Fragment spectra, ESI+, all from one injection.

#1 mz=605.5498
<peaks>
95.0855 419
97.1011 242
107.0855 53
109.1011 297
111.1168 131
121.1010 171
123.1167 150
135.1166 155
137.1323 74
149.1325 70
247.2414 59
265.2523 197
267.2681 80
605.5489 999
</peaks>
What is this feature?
C39H73O4+; most likely C39H74O5 as [M+H-H2O]+. No structure assigned. Class: Glycerolipids. (p = 0.95). Retention time: 8.0 min.
Peak assignments: 95.0855: C7H11+; 97.1011: C7H13+; 107.0855: C8H11+; 109.1011: C8H13+; 111.1168: C8H15+; 121.1010: C9H13+; 123.1167: C9H15+; 135.1166: C10H15+; 137.1323: C10H17+; 149.1325: C11H17+; 247.2414: C18H31+; 265.2523: C18H33O+; 267.2681: C18H35O+; 605.5489: C39H73O4+ (precursor)

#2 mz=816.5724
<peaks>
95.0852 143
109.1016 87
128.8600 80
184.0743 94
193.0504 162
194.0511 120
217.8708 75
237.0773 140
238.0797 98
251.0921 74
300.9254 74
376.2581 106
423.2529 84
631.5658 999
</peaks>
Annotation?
Level 3: PS 38:2 | C44H82NO10P | [M+H]+. Retention time: 8.9 min.
Peak assignments: 95.0852: C7H11+; 109.1016: C8H13+; 193.0504: C10H9O4+; 251.0921: C13H15O5+; 631.5658: C41H75O4+

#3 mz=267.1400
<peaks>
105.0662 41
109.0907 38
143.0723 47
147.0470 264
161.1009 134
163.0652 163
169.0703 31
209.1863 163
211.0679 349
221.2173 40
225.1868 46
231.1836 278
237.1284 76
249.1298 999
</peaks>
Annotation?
No annotation. Retention time: 13.8 min.

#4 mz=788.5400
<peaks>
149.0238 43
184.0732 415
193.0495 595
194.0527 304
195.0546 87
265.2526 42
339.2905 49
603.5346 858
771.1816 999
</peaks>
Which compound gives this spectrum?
Level 3: PS 36:2 | C42H78NO10P | [M+H]+. Sum composition; the individual chains are not resolved. Retention time: 14.1 min.
Peak assignments: 149.0238: C8H5O3+; 193.0495: C10H9O4+; 265.2526: C18H33O+; 339.2905: C21H39O3+; 603.5346: C39H71O4+

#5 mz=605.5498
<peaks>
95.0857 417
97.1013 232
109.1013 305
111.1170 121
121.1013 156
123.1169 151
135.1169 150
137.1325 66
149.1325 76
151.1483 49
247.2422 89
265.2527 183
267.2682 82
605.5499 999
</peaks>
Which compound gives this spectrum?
C39H73O4+; most likely C39H74O5 as [M+H-H2O]+. No structure assigned. Class: Glycerolipids. (p = 0.95). Retention time: 14.3 min.
Peak assignments: 95.0857: C7H11+; 97.1013: C7H13+; 109.1013: C8H13+; 111.1170: C8H15+; 121.1013: C9H13+; 123.1169: C9H15+; 135.1169: C10H15+; 137.1325: C10H17+; 149.1325: C11H17+; 151.1483: C11H19+; 247.2422: C18H31+; 265.2527: C18H33O+; 267.2682: C18H35O+; 605.5499: C39H73O4+ (precursor)

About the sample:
Organism: Homo sapiens
MS platform: LTQ Orbitrap Velos
Method: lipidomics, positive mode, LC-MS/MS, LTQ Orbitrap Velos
Treatment: icMERS-CoV infection
Time: 12 h
Extract: MPLEx chloroform/methanol, lipid phase
Material: primary human airway epithelial cells
Dataset: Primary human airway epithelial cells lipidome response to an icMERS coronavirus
Tags: omics, lipidomics, MERS-CoV, CoronaMassKB
